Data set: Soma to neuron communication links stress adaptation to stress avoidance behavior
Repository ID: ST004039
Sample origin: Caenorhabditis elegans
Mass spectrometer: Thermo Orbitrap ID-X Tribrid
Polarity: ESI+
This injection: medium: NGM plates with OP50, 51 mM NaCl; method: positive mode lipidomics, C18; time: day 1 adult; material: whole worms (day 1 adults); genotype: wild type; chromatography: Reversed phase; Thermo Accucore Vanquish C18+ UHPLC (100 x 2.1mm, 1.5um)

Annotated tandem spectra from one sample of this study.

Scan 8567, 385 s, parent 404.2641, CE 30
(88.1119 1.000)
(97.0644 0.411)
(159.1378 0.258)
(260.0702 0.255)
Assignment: Composition C20H38NO7+; not identified further.

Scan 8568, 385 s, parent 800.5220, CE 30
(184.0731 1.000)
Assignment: Likely formula C46H74NO8P ([M+H]+, ion C46H75NO8P+). Class: Glycerophospholipids.

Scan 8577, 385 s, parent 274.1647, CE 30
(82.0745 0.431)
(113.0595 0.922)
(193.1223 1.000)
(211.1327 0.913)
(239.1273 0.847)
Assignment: Composition C13H24NO5+; not identified further.

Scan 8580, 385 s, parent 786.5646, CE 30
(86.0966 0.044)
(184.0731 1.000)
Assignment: Best ion formula, uncertain: C43H81NO9P+.

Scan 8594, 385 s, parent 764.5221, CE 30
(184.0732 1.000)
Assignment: Composition C43H75NO8P+; not identified further. Class: Glycerophospholipids.
